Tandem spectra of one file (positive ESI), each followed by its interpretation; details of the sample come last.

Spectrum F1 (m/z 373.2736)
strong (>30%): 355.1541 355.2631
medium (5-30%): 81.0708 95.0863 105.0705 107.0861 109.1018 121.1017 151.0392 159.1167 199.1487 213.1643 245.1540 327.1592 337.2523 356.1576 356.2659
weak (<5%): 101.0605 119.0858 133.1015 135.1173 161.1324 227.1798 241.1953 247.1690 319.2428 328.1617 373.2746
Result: Ion formula C24H37O3+; adduct and structure open. Likely class: Steroids and steroid derivatives. Eluted at 584 s.
Fragment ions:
- 81.0708 C6H9+
- 95.0863 C7H11+
- 101.0605 C5H9O2+
- 105.0705 C8H9+
- 107.0861 C8H11+
- 109.1018 C8H13+
- 119.0858 C9H11+
- 121.1017 C9H13+
- 133.1015 C10H13+
- 135.1173 C10H15+
- 151.0392 C8H7O3+
- 159.1167 C12H15+
- 161.1324 C12H17+
- 199.1487 C15H19+
- 213.1643 C16H21+
- 227.1798 C17H23+
- 241.1953 C18H25+
- 245.1540 C16H21O2+
- 247.1690 C16H23O2+
- 319.2428 C24H31+ loss of 3 H2O
- 337.2523 C24H33O+ loss of 2 H2O
- 355.2631 C24H35O2+ loss of H2O
- 373.2746 C24H37O3+ precursor

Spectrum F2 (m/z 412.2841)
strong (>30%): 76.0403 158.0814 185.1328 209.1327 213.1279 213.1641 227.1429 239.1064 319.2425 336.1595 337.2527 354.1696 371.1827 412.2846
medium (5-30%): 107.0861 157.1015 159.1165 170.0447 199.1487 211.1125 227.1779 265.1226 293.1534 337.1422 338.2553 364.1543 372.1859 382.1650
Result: Ion formula C26H38NO3+; adduct and structure open. This ion alone may not settle the call. Eluted at 563 s.
Fragment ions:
- 76.0403 C2H6NO2+
- 107.0861 C8H11+
- 157.1015 C12H13+
- 158.0814 C7H12NO3+
- 159.1165 C12H15+
- 185.1328 C14H17+
- 199.1487 C15H19+
- 209.1327 C16H17+
- 211.1125 C15H15O+
- 213.1279 C15H17O+
- 213.1641 C16H21+
- 227.1429 C16H19O+
- 239.1064 C16H15O2+
- 319.2425 C24H31+ loss of C2H7NO3
- 337.2527 C24H33O+ loss of C2H5NO2
- 412.2846 C26H38NO3+ precursor

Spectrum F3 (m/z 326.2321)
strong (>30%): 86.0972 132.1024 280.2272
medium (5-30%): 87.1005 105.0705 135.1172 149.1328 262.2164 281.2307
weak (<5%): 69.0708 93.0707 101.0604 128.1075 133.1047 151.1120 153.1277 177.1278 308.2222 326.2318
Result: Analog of FA 10:1 amide of leucine; mass difference +42.0106, +C2H2O. Ion C18H32NO4+, neutral C18H31NO4. The scaffold is a hypothesis. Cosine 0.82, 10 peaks. Eluted at 582 s.
Fragment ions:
- 69.0708 C5H9+
- 86.0972 C5H12N+
- 93.0707 C7H9+
- 128.1075 C7H14NO+
- 132.1024 C6H14NO2+
- 135.1172 C10H15+
- 151.1120 C10H15O+
- 153.1277 C10H17O+
- 177.1278 C12H17O+
- 280.2272 C17H30NO2+ loss of CH2O2
- 308.2222 C18H30NO3+ loss of H2O
- 326.2318 C18H32NO4+ precursor

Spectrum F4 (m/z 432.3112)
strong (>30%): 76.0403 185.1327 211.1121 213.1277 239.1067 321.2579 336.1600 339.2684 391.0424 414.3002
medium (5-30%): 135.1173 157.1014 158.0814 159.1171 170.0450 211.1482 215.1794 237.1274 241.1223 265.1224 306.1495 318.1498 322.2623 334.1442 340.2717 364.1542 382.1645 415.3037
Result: Ion formula C26H42NO4+; adduct and structure open. Eluted at 583 s.
Fragment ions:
- 76.0403 C2H6NO2+
- 135.1173 C10H15+
- 157.1014 C12H13+
- 158.0814 C7H12NO3+
- 159.1171 C12H15+
- 170.0450 C7H8NO4+
- 185.1327 C14H17+
- 211.1121 C15H15O+
- 211.1482 C16H19+
- 213.1277 C15H17O+
- 215.1794 C16H23+
- 237.1274 C17H17O+
- 321.2579 C24H33+
- 339.2684 C24H35O+ loss of C2H7NO3
- 414.3002 C26H40NO3+ loss of H2O

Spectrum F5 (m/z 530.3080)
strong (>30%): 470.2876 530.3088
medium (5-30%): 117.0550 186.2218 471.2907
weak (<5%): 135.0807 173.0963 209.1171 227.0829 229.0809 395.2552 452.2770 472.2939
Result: Ion C28H45NNaO7+, likely [M+Na]+ of C28H45NO7; structure open. Likely class: Steroids and steroid derivatives. Eluted at 562 s.
Fragment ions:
- 117.0550 C5H9O3+
- 186.2218 C12H28N+
- 470.2876 C26H41NNaO5+ loss of C2H4O2
- 530.3088 C28H45NNaO7+ precursor

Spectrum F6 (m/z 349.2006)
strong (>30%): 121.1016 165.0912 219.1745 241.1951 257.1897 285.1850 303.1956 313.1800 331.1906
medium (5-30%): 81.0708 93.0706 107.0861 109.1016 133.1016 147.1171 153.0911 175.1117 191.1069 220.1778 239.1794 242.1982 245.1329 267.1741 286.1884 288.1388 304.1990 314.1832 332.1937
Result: Ion C20H29O5+, likely [M+H]+ of C20H28O5; structure open. Eluted at 573 s.
Fragment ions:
- 81.0708 C6H9+
- 93.0706 C7H9+
- 107.0861 C8H11+
- 109.1016 C8H13+
- 121.1016 C9H13+
- 133.1016 C10H13+
- 147.1171 C11H15+
- 153.0911 C9H13O2+
- 165.0912 C10H13O2+
- 175.1117 C12H15O+
- 191.1069 C12H15O2+
- 219.1745 C15H23O+
- 239.1794 C18H23+
- 241.1951 C18H25+
- 245.1329 C19H17+
- 257.1897 C18H25O+ loss of C2H4O4
- 267.1741 C19H23O+ loss of CH6O4
- 285.1850 C19H25O2+ loss of CH2O2 + H2O
- 303.1956 C19H27O3+ loss of CH2O2
- 313.1800 C20H25O3+ loss of 2 H2O
- 331.1906 C20H27O4+ loss of H2O

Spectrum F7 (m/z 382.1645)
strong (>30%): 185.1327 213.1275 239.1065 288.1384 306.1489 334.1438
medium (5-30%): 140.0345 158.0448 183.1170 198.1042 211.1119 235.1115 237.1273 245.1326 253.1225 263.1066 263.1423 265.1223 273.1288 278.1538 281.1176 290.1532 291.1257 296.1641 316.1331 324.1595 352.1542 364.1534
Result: Ion formula C22H24NO5+; adduct and structure open. Eluted at 573 s.
Fragment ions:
- 140.0345 C6H6NO3+
- 158.0448 C6H8NO4+
- 183.1170 C14H15+
- 185.1327 C14H17+
- 198.1042 C14H14O+•
- 211.1119 C15H15O+
- 213.1275 C15H17O+
- 235.1115 C17H15O+
- 237.1273 C17H17O+
- 239.1065 C16H15O2+
- 245.1326 C19H17+
- 253.1225 C17H17O2+
- 263.1066 C18H15O2+
- 265.1223 C18H17O2+
- 273.1288 C20H17O+
- 278.1538 C19H20NO+
- 281.1176 C18H17O3+
- 288.1384 C20H18NO+ loss of C2H6O4
- 291.1257 C19H17NO2+•
- 296.1641 C19H22NO2+ loss of C3H2O3
- 306.1489 C20H20NO2+ loss of C2H4O3
- 316.1331 C21H18NO2+ loss of CH6O3
- 324.1595 C20H22NO3+ loss of C2H2O2
- 334.1438 C21H20NO3+ loss of CH4O2
- 352.1542 C21H22NO4+ loss of CH2O

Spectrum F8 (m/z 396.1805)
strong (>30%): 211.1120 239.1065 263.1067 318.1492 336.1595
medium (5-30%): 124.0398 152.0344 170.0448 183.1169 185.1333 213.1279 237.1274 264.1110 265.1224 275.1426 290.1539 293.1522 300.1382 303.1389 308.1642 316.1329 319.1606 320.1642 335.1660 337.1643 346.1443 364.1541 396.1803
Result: Ion formula C23H26NO5+; adduct and structure open. Eluted at 580 s.
Fragment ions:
- 124.0398 C6H6NO2+
- 152.0344 C7H6NO3+
- 170.0448 C7H8NO4+
- 183.1169 C14H15+
- 185.1333 C14H17+
- 211.1120 C15H15O+
- 213.1279 C15H17O+
- 237.1274 C17H17O+
- 239.1065 C16H15O2+
- 263.1067 C18H15O2+
- 265.1224 C18H17O2+
- 275.1426 C20H19O+
- 290.1539 C20H20NO+
- 300.1382 C21H18NO+ loss of C2H8O4
- 303.1389 C21H19O2+ loss of C2H7NO3
- 308.1642 C20H22NO2+ loss of C3H4O3
- 316.1329 C21H18NO2+ loss of C2H8O3
- 318.1492 C21H20NO2+ loss of C2H6O3
- 335.1660 C22H23O3+ loss of CH3NO2
- 336.1595 C21H22NO3+ loss of C2H4O2
- 346.1443 C22H20NO3+ loss of CH6O2
- 364.1541 C22H22NO4+ loss of CH4O
- 396.1803 C23H26NO5+ precursor

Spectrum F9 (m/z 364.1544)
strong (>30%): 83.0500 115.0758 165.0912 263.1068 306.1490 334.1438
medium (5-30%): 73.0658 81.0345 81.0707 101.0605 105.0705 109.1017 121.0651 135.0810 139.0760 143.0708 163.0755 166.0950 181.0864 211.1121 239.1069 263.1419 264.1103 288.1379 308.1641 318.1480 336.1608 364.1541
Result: Best ion formula, uncertain: C22H22NO4+. Eluted at 583 s.
Fragment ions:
- 73.0658 C4H9O+
- 81.0345 C5H5O+
- 81.0707 C6H9+
- 83.0500 C5H7O+
- 101.0605 C5H9O2+
- 105.0705 C8H9+
- 109.1017 C8H13+
- 115.0758 C6H11O2+
- 121.0651 C8H9O+
- 135.0810 C9H11O+
- 139.0760 C8H11O2+
- 143.0708 C7H11O3+
- 163.0755 C10H11O2+
- 165.0912 C10H13O2+
- 181.0864 C10H13O3+
- 211.1121 C15H15O+
- 239.1069 C16H15O2+
- 263.1068 C18H15O2+
- 288.1379 C20H18NO+ loss of C2H4O3
- 306.1490 C20H20NO2+ loss of C2H2O2
- 308.1641 C20H22NO2+ loss of C2O2
- 334.1438 C21H20NO3+ loss of CH2O
- 336.1608 C21H22NO3+ loss of CO
- 364.1541 C22H22NO4+ precursor

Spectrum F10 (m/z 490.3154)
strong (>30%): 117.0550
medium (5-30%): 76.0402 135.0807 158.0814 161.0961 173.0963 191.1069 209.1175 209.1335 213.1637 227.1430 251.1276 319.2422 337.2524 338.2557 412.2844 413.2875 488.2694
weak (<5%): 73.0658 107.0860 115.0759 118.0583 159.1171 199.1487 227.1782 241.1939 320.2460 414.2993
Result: Ion formula C28H44NO6+; adduct and structure open. Likely class: Steroids and steroid derivatives. Eluted at 571 s.
Fragment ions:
- 73.0658 C4H9O+
- 76.0402 C2H6NO2+
- 117.0550 C5H9O3+
- 135.0807 C9H11O+
- 158.0814 C7H12NO3+
- 161.0961 C11H13O+
- 173.0963 C12H13O+
- 191.1069 C12H15O2+
- 199.1487 C15H19+
- 209.1175 C12H17O3+
- 209.1335 C16H17+
- 213.1637 C16H21+
- 227.1430 C16H19O+
- 251.1276 C14H19O4+
- 337.2524 C24H33O+
- 412.2844 C26H38NO3+ loss of C2H6O3

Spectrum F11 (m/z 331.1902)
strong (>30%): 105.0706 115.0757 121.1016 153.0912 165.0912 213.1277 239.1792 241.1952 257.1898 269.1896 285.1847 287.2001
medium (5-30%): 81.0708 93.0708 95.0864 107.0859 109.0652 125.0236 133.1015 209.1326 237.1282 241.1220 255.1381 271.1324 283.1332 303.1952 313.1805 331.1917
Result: Ion formula C20H27O4+; adduct and structure open. Eluted at 578 s.
Fragment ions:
- 81.0708 C6H9+
- 93.0708 C7H9+
- 95.0864 C7H11+
- 105.0706 C8H9+
- 107.0859 C8H11+
- 109.0652 C7H9O+
- 115.0757 C6H11O2+
- 121.1016 C9H13+
- 125.0236 C6H5O3+
- 133.1015 C10H13+
- 153.0912 C9H13O2+
- 165.0912 C10H13O2+
- 209.1326 C16H17+
- 213.1277 C15H17O+
- 237.1282 C17H17O+ loss of C3H10O3
- 239.1792 C18H23+ loss of C2H4O4
- 241.1220 C16H17O2+ loss of C4H10O2
- 241.1952 C18H25+ loss of C2H2O4
- 255.1381 C17H19O2+ loss of C3H8O2
- 257.1898 C18H25O+ loss of C2H2O3
- 269.1896 C19H25O+ loss of CH2O3
- 271.1324 C17H19O3+ loss of C3H8O
- 283.1332 C18H19O3+ loss of C2H8O
- 285.1847 C19H25O2+ loss of CH2O2
- 287.2001 C19H27O2+ loss of CO2
- 303.1952 C19H27O3+ loss of CO
- 313.1805 C20H25O3+ loss of H2O
- 331.1917 C20H27O4+ precursor

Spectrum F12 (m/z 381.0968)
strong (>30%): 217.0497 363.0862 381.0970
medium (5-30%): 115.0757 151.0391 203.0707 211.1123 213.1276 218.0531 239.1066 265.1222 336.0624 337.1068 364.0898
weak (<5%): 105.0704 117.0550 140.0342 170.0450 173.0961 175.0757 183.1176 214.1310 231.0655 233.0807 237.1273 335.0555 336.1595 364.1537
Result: Ion formula C21H17O7+; adduct and structure open. Eluted at 580 s.
Fragment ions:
- 105.0704 C8H9+
- 117.0550 C5H9O3+
- 151.0391 C8H7O3+
- 203.0707 C12H11O3+
- 217.0497 C12H9O4+
- 231.0655 C13H11O4+
- 233.0807 C13H13O4+
- 265.1222 C18H17O2+
- 337.1068 C20H17O5+ loss of CO2
- 363.0862 C21H15O6+ loss of H2O
- 381.0970 C21H17O7+ precursor

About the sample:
Sample origin: Fusarium fujikuroi
Acquired on: Q Exactive
Study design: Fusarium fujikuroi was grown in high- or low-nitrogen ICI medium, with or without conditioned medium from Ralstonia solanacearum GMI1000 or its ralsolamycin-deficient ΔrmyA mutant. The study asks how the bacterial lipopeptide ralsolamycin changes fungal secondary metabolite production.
Sample: material: culture extract; treatment: conditioned medium of R. solanacearum GMI1000 (ralsolamycin producer); medium: low-nitrogen ICI medium (6 mM NH4NO3)
Project: Fusarium
Tags: Co-Culture 10% ICI 100% ICI
Accession: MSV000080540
